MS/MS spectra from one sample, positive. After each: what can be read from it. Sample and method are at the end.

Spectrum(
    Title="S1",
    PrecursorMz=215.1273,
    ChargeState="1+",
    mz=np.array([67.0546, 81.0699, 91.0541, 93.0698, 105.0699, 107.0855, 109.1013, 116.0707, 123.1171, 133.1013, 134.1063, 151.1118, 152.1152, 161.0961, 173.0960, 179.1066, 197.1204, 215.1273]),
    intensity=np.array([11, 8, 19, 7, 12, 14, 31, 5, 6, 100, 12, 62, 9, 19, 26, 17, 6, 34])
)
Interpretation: The ion is C11H19O4+. (p = 1.00). Retention time: 2.8 min.
Peak formulas, by exact mass: 67.0546: C5H7+; 81.0699: C6H9+; 91.0541: C7H7+; 93.0698: C7H9+; 105.0699: C8H9+; 107.0855: C8H11+; 109.1013: C8H13+; 123.1171: C9H15+ loss of C2H4O4; 133.1013: C10H13+ loss of CH6O4; 151.1118: C10H15O+ loss of CH2O2 + H2O; 161.0961: C11H13O+ loss of 3 H2O; 179.1066: C11H15O2+ loss of 2 H2O; 215.1273: precursor

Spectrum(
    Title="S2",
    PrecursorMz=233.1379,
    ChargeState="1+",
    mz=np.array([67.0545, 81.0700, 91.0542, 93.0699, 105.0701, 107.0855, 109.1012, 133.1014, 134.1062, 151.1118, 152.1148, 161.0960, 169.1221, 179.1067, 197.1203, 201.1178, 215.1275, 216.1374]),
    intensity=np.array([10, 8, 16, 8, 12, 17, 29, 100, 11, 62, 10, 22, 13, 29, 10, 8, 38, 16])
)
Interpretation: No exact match. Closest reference: Hydroxysebacic acid, O=C(O)CCCCCCC(O)CC(=O)O ([M+H]+ 219.1227), shifted by +14.0157 (+CH2). Ion C11H21O5+, neutral C11H20O5. The formula is firmer than the structure. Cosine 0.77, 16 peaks. Retention time: 2.8 min.
Peak formulas, by exact mass: 67.0545: C5H7+; 81.0700: C6H9+; 91.0542: C7H7+; 93.0699: C7H9+; 105.0701: C8H9+; 107.0855: C8H11+; 109.1012: C8H13+; 133.1014: C10H13+; 151.1118: C10H15O+ loss of CH6O4; 161.0960: C11H13O+ loss of H8O4; 169.1221: C10H17O2+ loss of CH2O2 + H2O; 179.1067: C11H15O2+ loss of 3 H2O; 215.1275: C11H19O4+ loss of H2O

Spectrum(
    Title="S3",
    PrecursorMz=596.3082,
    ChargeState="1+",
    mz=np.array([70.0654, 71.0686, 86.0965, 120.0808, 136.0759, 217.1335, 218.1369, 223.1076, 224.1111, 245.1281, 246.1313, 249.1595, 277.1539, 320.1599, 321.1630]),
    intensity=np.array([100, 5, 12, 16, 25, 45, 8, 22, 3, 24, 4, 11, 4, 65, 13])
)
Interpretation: The ion is C31H42N5O7+. Class: Polypeptides. (p = 0.93). Retention time: 2.8 min.
Peak formulas, by exact mass: 70.0654: C4H8N+; 86.0965: C5H12N+; 120.0808: C8H10N+; 136.0759: C8H10NO+; 217.1335: C13H17N2O+; 223.1076: C11H15N2O3+; 245.1281: C14H17N2O2+; 249.1595: C14H21N2O2+; 320.1599: C16H22N3O4+

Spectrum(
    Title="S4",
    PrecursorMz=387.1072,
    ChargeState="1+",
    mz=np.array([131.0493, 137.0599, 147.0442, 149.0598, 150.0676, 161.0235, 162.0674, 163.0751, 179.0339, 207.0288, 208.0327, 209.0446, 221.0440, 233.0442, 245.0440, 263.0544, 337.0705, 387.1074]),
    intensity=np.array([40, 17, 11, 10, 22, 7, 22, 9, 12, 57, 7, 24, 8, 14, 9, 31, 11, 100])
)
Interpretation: Formula C20H18O8, ion [M+H]+. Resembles Cleomiscosin A (COc1cc(C2Oc3c(OC)cc4ccc(=O)oc4c3OC2CO)ccc1O) but not peak for peak; possibly an isomer. Class: Coumarinolignans. Retention time: 3.4 min.
Peak formulas, by exact mass: 131.0493: C9H7O+; 137.0599: C8H9O2+; 147.0442: C9H7O2+; 149.0598: C9H9O2+; 150.0676: C9H10O2+•; 161.0235: C9H5O3+; 162.0674: C10H10O2+•; 163.0751: C10H11O2+; 179.0339: C9H7O4+; 207.0288: C10H7O5+; 209.0446: C10H9O5+; 221.0440: C11H9O5+; 233.0442: C12H9O5+; 263.0544: C13H11O6+; 337.0705: C19H13O6+ loss of CH6O2; 387.1074: precursor

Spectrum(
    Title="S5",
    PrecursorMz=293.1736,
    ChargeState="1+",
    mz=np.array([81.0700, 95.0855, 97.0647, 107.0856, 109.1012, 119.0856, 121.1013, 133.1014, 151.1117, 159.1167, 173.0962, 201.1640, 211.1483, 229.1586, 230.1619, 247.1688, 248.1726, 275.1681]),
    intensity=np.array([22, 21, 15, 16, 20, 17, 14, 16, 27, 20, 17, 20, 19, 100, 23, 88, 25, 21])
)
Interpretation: No annotation. Retention time: 3.4 min.

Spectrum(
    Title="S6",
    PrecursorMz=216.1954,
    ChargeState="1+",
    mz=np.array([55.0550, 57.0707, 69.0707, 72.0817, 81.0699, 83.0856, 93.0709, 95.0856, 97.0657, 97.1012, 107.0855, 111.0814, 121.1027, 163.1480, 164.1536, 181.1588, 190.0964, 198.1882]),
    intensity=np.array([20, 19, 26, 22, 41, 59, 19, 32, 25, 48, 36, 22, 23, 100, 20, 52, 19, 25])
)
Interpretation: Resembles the [M+H]+ spectrum of 12-Hydroxy lauric acid (O=C(O)CCCCCCCCCCCO, m/z 217.1798); the precursor differs by +HN -O. That gives C12H25NO2 ([M+H]+). Likely change: O replaced by NH (such as acid to amide). Treat the relationship as a lead only. Retention time: 3.5 min.
Peak formulas, by exact mass: 55.0550: C4H7+; 57.0707: C4H9+; 69.0707: C5H9+; 72.0817: C4H10N+; 81.0699: C6H9+; 83.0856: C6H11+; 93.0709: C7H9+; 95.0856: C7H11+; 97.0657: C6H9O+; 97.1012: C7H13+; 107.0855: C8H11+; 111.0814: C7H11O+; 163.1480: C12H19+ loss of 2 H2O + NH3; 181.1588: C12H21O+ loss of H2O + NH3

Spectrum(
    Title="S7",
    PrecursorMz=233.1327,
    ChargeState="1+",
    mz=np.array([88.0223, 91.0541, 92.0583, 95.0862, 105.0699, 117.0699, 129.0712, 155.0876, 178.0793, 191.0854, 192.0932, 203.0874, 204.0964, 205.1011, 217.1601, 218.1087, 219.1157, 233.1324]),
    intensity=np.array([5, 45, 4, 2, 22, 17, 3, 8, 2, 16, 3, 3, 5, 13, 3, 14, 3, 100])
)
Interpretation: The ion is C18H17+. (p = 1.00). Retention time: 3.8 min.
Peak formulas, by exact mass: 91.0541: C7H7+; 105.0699: C8H9+; 117.0699: C9H9+; 191.0854: C15H11+ loss of C3H6; 205.1011: C16H13+ loss of C2H4; 218.1087: C17H14+•; 219.1157: C17H15+ loss of CH2; 233.1324: precursor
Possible structures (probability): C=CC=C1c2ccccc2CCc2ccccc21 as [M+H]+, p=11%; OCCC=C1c2ccccc2CCc2ccccc21 as [M+H-H2O]+, p=3%; none of these, p=86%

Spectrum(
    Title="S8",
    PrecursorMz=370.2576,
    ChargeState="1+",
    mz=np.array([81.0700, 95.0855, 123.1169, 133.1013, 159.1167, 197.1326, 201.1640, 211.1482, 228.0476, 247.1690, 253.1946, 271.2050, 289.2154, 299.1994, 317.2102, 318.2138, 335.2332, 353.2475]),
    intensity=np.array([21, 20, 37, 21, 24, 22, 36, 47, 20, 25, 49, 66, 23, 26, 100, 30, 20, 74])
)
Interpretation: Likely formula C20H32O5 ([M+NH4]+, ion C20H36NO5+). (p = 0.92). Retention time: 4.0 min.
Peak formulas, by exact mass: 81.0700: C6H9+; 95.0855: C7H11+; 123.1169: C9H15+; 133.1013: C10H13+; 159.1167: C12H15+; 197.1326: C15H17+; 201.1640: C15H21+; 253.1946: C19H25+; 271.2050: C19H27O+ loss of CH9NO4; 289.2154: C19H29O2+ loss of CH7NO3; 299.1994: C20H27O2+ loss of H9NO3; 317.2102: C20H29O3+ loss of 2 H2O + NH3

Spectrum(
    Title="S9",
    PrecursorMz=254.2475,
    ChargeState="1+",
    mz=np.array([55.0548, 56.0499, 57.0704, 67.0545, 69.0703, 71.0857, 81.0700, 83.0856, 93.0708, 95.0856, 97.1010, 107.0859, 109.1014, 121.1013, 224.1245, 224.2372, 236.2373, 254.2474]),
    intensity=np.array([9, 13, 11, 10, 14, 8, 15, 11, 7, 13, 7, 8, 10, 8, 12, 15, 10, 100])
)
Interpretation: The ion is C16H32NO+. (p = 1.00). Retention time: 4.6 min.
Peak formulas, by exact mass: 55.0548: C4H7+; 56.0499: C3H6N+; 57.0704: C4H9+; 67.0545: C5H7+; 69.0703: C5H9+; 71.0857: C5H11+; 81.0700: C6H9+; 83.0856: C6H11+; 93.0708: C7H9+; 95.0856: C7H11+; 97.1010: C7H13+; 107.0859: C8H11+; 109.1014: C8H13+; 121.1013: C9H13+; 224.2372: C15H30N+ loss of CH2O; 236.2373: C16H30N+ loss of H2O; 254.2474: precursor

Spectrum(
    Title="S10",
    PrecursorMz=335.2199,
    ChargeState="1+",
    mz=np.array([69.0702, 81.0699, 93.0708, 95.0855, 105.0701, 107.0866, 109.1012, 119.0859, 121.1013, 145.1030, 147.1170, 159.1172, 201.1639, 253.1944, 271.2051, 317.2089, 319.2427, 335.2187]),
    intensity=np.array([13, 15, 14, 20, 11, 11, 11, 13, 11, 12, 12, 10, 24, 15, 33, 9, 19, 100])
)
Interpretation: No annotation. Retention time: 4.8 min.

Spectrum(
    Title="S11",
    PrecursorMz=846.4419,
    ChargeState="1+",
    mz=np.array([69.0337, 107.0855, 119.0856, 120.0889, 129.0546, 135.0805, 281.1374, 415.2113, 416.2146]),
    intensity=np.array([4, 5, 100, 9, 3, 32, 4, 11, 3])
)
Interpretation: No confident match or formula. Retention time: 4.9 min.

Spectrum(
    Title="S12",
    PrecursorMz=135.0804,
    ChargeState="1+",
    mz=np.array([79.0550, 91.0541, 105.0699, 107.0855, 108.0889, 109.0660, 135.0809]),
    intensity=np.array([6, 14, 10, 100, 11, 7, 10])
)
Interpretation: The ion is C9H11O+. Class: Benzene and substituted derivatives. May be an in-source fragment. (p = 1.00) Co-elutes with S11, which gives this ion as a fragment: possibly formed in the source. Retention time: 4.9 min.
Peak formulas, by exact mass: 79.0550: C6H7+ loss of C3H4O; 91.0541: C7H7+ loss of C2H4O; 105.0699: C8H9+ loss of CH2O; 107.0855: C8H11+ loss of CO; 109.0660: C7H9O+ loss of C2H2; 135.0809: precursor

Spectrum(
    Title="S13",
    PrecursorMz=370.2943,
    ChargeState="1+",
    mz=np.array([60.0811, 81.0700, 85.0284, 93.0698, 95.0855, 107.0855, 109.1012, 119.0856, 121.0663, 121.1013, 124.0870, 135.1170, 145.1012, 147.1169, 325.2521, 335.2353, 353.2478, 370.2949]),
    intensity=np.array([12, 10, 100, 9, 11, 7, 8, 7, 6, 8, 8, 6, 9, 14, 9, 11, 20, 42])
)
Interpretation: The ion is C21H40NO4+. Class: Fatty Acyls. (p = 1.00). Retention time: 4.9 min.
Peak formulas, by exact mass: 60.0811: C3H10N+; 81.0700: C6H9+; 85.0284: C4H5O2+; 93.0698: C7H9+; 95.0855: C7H11+; 107.0855: C8H11+; 109.1012: C8H13+; 119.0856: C9H11+; 121.1013: C9H13+; 135.1170: C10H15+; 145.1012: C11H13+; 147.1169: C11H15+; 370.2949: precursor

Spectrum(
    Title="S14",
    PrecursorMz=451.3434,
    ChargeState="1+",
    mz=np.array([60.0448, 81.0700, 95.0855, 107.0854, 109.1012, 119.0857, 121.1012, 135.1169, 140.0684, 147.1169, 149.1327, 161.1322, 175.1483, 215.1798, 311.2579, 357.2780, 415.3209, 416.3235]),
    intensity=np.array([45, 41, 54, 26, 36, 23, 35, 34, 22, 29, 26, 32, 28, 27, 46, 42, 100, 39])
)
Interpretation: The ion is C27H47O5+. This ion alone may not settle the call. (p = 0.95). Retention time: 5.0 min.
Peak formulas, by exact mass: 81.0700: C6H9+; 95.0855: C7H11+; 107.0854: C8H11+; 109.1012: C8H13+; 119.0857: C9H11+; 121.1012: C9H13+; 135.1169: C10H15+; 147.1169: C11H15+; 149.1327: C11H17+; 161.1322: C12H17+; 175.1483: C13H19+; 215.1798: C16H23+; 311.2579: C19H35O3+; 357.2780: C24H37O2+ loss of C3H10O3; 415.3209: C27H43O3+ loss of 2 H2O

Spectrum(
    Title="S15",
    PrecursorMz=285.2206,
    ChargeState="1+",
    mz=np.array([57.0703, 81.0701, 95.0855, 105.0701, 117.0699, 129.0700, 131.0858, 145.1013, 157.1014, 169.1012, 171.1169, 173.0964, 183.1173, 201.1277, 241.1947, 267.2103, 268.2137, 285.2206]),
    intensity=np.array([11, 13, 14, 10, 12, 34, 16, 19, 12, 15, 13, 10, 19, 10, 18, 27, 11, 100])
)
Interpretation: The ion is C20H29O+. (p = 1.00). Retention time: 5.3 min.
Peak formulas, by exact mass: 57.0703: C4H9+; 81.0701: C6H9+; 95.0855: C7H11+; 105.0701: C8H9+; 117.0699: C9H9+; 129.0700: C10H9+; 131.0858: C10H11+; 145.1013: C11H13+; 157.1014: C12H13+; 169.1012: C13H13+; 171.1169: C13H15+; 173.0964: C12H13O+; 183.1173: C14H15+; 201.1277: C14H17O+ loss of C6H12; 241.1947: C18H25+ loss of C2H4O; 267.2103: C20H27+ loss of H2O; 285.2206: precursor

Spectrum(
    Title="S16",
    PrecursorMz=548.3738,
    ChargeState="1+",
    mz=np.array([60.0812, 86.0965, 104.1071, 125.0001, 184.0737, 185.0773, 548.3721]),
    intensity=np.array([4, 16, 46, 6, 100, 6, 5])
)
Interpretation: lysophosphatidylcholine; LPC 20:2; C28H54NO7P; [M+H]+. The chain is known only by its carbons and double bonds. Retention time: 5.3 min.
Peak formulas, by exact mass: 60.0812: C3H10N+; 86.0965: C5H12N+; 104.1071: C5H14NO+; 125.0001: C2H6O4P+; 184.0737: C5H15NO4P+; 548.3721: precursor

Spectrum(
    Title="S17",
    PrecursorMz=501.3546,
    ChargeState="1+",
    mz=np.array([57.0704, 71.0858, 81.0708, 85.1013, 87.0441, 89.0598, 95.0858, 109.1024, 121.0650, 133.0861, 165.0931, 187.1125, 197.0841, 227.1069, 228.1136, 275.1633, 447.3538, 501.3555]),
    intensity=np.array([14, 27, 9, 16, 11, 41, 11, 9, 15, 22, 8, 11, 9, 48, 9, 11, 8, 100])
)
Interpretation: Likely formula C29H50O5 ([M+Na]+, ion C29H50NaO5+). This ion alone may not settle the call. (p = 0.90). Retention time: 5.4 min.
Peak formulas, by exact mass: 57.0704: C4H9+; 71.0858: C5H11+; 81.0708: C6H9+; 85.1013: C6H13+; 87.0441: C4H7O2+; 95.0858: C7H11+; 109.1024: C8H13+; 121.0650: C8H9O+; 187.1125: C13H15O+; 227.1069: C15H15O2+; 501.3555: precursor

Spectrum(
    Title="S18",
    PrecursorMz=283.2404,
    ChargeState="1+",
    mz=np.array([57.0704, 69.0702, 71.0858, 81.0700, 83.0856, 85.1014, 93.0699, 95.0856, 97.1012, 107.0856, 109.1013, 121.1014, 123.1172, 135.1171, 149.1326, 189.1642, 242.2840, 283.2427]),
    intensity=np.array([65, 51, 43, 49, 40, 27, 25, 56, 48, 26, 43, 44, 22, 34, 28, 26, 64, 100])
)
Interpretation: The ion is C21H31+. This ion alone may not settle the call. (p = 0.95). Retention time: 5.4 min.
Peak formulas, by exact mass: 57.0704: C4H9+; 69.0702: C5H9+; 71.0858: C5H11+; 81.0700: C6H9+; 83.0856: C6H11+; 85.1014: C6H13+; 93.0699: C7H9+; 95.0856: C7H11+; 97.1012: C7H13+; 107.0856: C8H11+; 109.1013: C8H13+; 121.1014: C9H13+; 123.1172: C9H15+; 135.1171: C10H15+; 149.1326: C11H17+; 189.1642: C14H21+ loss of C7H10; 283.2427: precursor

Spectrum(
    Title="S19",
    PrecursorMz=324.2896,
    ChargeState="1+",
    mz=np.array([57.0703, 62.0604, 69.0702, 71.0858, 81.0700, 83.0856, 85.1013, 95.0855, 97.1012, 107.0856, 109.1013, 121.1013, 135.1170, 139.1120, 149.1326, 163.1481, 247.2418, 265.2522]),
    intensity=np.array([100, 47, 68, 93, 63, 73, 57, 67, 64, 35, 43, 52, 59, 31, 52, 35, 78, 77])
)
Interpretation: Fragments are those of a N-acylethanolamine. Mass fits NAE 18:2, C20H37NO2, as [M+H]+. The chain is known only by its carbons and double bonds. Retention time: 5.5 min.
Peak formulas, by exact mass: 57.0703: C4H9+; 62.0604: C2H8NO+; 69.0702: C5H9+; 71.0858: C5H11+; 81.0700: C6H9+; 83.0856: C6H11+; 85.1013: C6H13+; 95.0855: C7H11+; 97.1012: C7H13+; 107.0856: C8H11+; 109.1013: C8H13+; 121.1013: C9H13+; 135.1170: C10H15+; 139.1120: C9H15O+; 149.1326: C11H17+; 163.1481: C12H19+; 247.2418: C18H31+ loss of C2H7NO2; 265.2522: C18H33O+ loss of C2H5NO

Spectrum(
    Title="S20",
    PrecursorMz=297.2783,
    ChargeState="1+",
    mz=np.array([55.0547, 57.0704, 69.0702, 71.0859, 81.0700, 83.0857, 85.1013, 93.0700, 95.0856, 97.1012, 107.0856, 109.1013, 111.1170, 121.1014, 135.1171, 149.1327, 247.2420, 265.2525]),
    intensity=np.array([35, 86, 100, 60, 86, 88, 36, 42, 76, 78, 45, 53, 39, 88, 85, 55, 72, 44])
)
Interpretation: The ion is C19H37O2+. (p = 0.99). Retention time: 5.7 min.
Peak formulas, by exact mass: 55.0547: C4H7+; 57.0704: C4H9+; 69.0702: C5H9+; 71.0859: C5H11+; 81.0700: C6H9+; 83.0857: C6H11+; 85.1013: C6H13+; 93.0700: C7H9+; 95.0856: C7H11+; 97.1012: C7H13+; 107.0856: C8H11+; 109.1013: C8H13+; 111.1170: C8H15+; 121.1014: C9H13+; 135.1171: C10H15+; 149.1327: C11H17+; 247.2420: C18H31+ loss of CH6O2; 265.2525: C18H33O+ loss of CH4O

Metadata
Organism: Mus musculus
Instrument: Q-Exactive
Study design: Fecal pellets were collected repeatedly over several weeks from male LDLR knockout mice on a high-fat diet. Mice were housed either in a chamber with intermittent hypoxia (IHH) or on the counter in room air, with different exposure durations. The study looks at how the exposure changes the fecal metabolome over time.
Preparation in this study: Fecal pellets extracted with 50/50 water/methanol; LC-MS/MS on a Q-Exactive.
Genotype: LDLR knockout
Material: feces
Time: collection 12
Setting: In chamber
Extract: 50/50 water/methanol
Treatment: intermittent hypoxia (IHH)
Latitude and longitude as deposited: 32.84 N, 117.26 W
Dose: 6 weeks
Cage: 5
Medium: high-fat diet
Project: Mouse Fecal Metabolites
